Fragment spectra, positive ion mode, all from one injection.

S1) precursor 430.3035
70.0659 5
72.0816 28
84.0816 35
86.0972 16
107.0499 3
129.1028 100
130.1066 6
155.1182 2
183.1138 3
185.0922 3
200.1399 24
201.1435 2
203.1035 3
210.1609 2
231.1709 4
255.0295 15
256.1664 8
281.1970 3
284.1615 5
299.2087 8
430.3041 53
Likely formula C20H39N5O5 ([M+H]+, ion C20H40N5O5+). (p = 0.98). Elutes at 5.4 min.
Peak assignments: 70.0659 = C4H8N+ | 72.0816 = C4H10N+ | 84.0816 = C5H10N+ | 86.0972 = C5H12N+ | 129.1028 = C6H13N2O+ | 200.1399 = C9H18N3O2+ | 256.1664 = C12H22N3O3+ (C8H18N2O2 lost) | 284.1615 = C13H22N3O4+ (C7H18N2O lost) | 299.2087 = C14H27N4O3+ (C6H13NO2 lost) | 430.3041 = precursor

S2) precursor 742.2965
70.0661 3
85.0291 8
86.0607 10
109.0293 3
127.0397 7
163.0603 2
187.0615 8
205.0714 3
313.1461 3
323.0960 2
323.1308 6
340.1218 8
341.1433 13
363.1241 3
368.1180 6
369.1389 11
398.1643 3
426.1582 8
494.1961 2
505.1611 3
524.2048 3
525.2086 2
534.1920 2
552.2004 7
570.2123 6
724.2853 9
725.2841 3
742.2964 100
C45H37FN7O3+ fits the precursor and fragments; [M+H]+ of C45H36FN7O3. Structure not assigned. Elutes at 5.3 min.
Peak assignments: 70.0661 = C4H8N+ | 85.0291 = C4H5O2+ | 86.0607 = C4H8NO+ | 127.0397 = C6H7O3+ | 205.0714 = C7H7N7O+• | 313.1461 = C20H17N4+ | 323.0960 = C17H12FN4O2+ | 323.1308 = C21H15N4+ | 341.1433 = C18H18FN4O2+ | 363.1241 = C21H13N7+• | 368.1180 = C18H15FN5O3+ | 369.1389 = C24H19NO3+• | 426.1582 = C24H20N5O3+ | 494.1961 = C27H24N7O3+ | 552.2004 = C37H27FNO3+ (C8H10N6 lost) | 570.2123 = C38H25FN5+ (C7H12N2O3 lost) | 724.2853 = C45H35FN7O2+ (H2O lost) | 742.2964 = precursor

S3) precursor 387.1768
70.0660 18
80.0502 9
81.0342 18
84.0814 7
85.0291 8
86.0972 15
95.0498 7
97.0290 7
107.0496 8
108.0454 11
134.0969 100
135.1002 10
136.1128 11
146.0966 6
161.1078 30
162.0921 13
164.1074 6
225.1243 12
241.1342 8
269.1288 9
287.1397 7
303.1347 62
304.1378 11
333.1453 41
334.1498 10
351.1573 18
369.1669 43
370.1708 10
Ion formula probably C17H27N2O8+. (p = 0.61). Elutes at 5.4 min.
Peak assignments: 70.0660 = C4H8N+ | 80.0502 = C5H6N+ | 81.0342 = C5H5O+ | 84.0814 = C5H10N+ | 85.0291 = C4H5O2+ | 86.0972 = C5H12N+ | 95.0498 = C6H7O+ | 97.0290 = C5H5O2+ | 107.0496 = C7H7O+ | 108.0454 = C6H6NO+ | 134.0969 = C9H12N+ | 136.1128 = C9H14N+ | 146.0966 = C10H12N+ | 161.1078 = C10H13N2+ | 162.0921 = C10H12NO+ | 164.1074 = C10H14NO+ | 225.1243 = C11H17N2O3+ (C6H10O5 lost) | 241.1342 = C15H17N2O+ (C2H10O7 lost) | 287.1397 = C16H19N2O3+ (CH8O5 lost) | 303.1347 = C16H19N2O4+ (CH8O4 lost) | 333.1453 = C17H21N2O5+ (3 H2O lost) | 351.1573 = C17H23N2O6+ (2 H2O lost) | 369.1669 = C17H25N2O7+ (H2O lost)

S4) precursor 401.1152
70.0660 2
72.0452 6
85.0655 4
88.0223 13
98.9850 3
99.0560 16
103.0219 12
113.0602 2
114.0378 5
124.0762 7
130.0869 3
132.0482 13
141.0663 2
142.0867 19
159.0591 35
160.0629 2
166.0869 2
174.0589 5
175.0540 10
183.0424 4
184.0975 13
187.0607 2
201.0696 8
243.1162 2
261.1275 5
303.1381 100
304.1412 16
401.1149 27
Likely formula C13H25N2O8PS ([M+H]+, ion C13H26N2O8PS+). Class: Carboxylic acids and derivatives. (p = 0.98). Elutes at 5.4 min.
Candidates for C13H25N2O8PS [M+H]+, with the chance of each: S-acetylphosphopantotheine, CC(=O)SCCNC(=O)CCNC(=O)C(O)C(C)(C)COP(=O)(O)O: 60% | not listed: 40%
Peak assignments: 72.0452 = C3H6NO+ | 85.0655 = C5H9O+ | 88.0223 = C3H6NS+ | 99.0560 = C4H7N2O+ | 103.0219 = C4H7OS+ | 114.0378 = C5H8NS+ | 124.0762 = C7H10NO+ | 132.0482 = C5H10NOS+ | 142.0867 = C7H12NO2+ | 159.0591 = C6H11N2OS+ | 174.0589 = C7H12NO2S+ | 175.0540 = C6H11N2O2S+ | 184.0975 = C9H14NO3+ | 201.0696 = C8H13N2O2S+ | 261.1275 = C11H21N2O3S+ (C2H5O5P lost) | 303.1381 = C13H23N2O4S+ (H3PO4 lost) | 401.1149 = precursor

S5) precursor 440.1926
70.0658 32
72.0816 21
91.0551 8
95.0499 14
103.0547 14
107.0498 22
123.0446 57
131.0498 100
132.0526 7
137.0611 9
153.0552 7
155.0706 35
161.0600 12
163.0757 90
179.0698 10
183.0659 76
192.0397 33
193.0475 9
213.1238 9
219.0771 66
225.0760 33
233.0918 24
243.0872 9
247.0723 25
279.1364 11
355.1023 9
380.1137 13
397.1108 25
The ion is C21H30NO9+. (p = 0.99). Elutes at 5.3 min.
Peak assignments: 91.0551 = C7H7+ | 95.0499 = C6H7O+ | 103.0547 = C8H7+ | 107.0498 = C7H7O+ | 123.0446 = C7H7O2+ | 131.0498 = C9H7O+ | 137.0611 = C8H9O2+ | 153.0552 = C8H9O3+ | 155.0706 = C8H11O3+ | 161.0600 = C10H9O2+ | 163.0757 = C10H11O2+ | 183.0659 = C9H11O4+ | 225.0760 = C11H13O5+ | 243.0872 = C11H15O6+ (C10H15NO3 lost)

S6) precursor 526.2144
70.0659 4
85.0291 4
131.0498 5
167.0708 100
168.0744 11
Likely formula C21H32O14 ([M+NH4]+, ion C21H36NO14+). (p = 0.99). Elutes at 5.3 min.
Peak assignments: 85.0291 = C4H5O2+ | 131.0498 = C9H7O+ | 167.0708 = C9H11O3+

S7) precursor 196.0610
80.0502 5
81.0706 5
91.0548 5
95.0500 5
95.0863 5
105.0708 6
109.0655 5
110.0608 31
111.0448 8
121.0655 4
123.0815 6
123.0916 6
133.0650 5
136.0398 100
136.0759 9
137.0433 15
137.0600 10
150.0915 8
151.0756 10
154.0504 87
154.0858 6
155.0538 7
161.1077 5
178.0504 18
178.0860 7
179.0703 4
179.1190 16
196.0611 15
Likely formula C9H9NO4 ([M+H]+, ion C9H10NO4+). Class: Benzene and substituted derivatives. (p = 0.99). Elutes at 5.5 min.
Candidates for C9H9NO4 [M+H]+, with the chance of each: 3-Acetamido-4-hydroxybenzoic acid, CC(=O)Nc1cc(C(=O)O)ccc1O: 16% | 4-acetamido-3-hydroxybenzoic acid, CC(=O)Nc1ccc(C(=O)O)cc1O: 4% | not listed: 80%
Peak assignments: 80.0502 = C5H6N+ (C4H4O4 lost) | 81.0706 = C6H9+ (C3HNO4 lost) | 91.0548 = C7H7+ (C2H3NO4 lost) | 95.0500 = C6H7O+ (C3H3NO3 lost) | 105.0708 = C8H9+ (CHNO4 lost) | 109.0655 = C7H9O+ (C2HNO3 lost) | 110.0608 = C6H8NO+ (C3H2O3 lost) | 111.0448 = C6H7O2+ (C3H3NO2 lost) | 121.0655 = C8H9O+ (CHNO3 lost) | 136.0398 = C7H6NO2+ (C2H4O2 lost) | 137.0600 = C8H9O2+ (CHNO2 lost) | 154.0504 = C7H8NO3+ (C2H2O lost) | 178.0504 = C9H8NO3+ (H2O lost) | 196.0611 = precursor

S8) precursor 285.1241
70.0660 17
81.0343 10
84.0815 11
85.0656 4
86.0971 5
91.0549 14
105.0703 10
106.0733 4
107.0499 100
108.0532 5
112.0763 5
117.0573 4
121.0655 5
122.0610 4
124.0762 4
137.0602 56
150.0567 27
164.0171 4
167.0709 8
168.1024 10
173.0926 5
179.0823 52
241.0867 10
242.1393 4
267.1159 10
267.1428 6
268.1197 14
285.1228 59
Not annotated. Elutes at 5.5 min.

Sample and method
Organism or sample type: Cyrtopodium glutiniferum
Instrument: Q Exactive Plus
Preparation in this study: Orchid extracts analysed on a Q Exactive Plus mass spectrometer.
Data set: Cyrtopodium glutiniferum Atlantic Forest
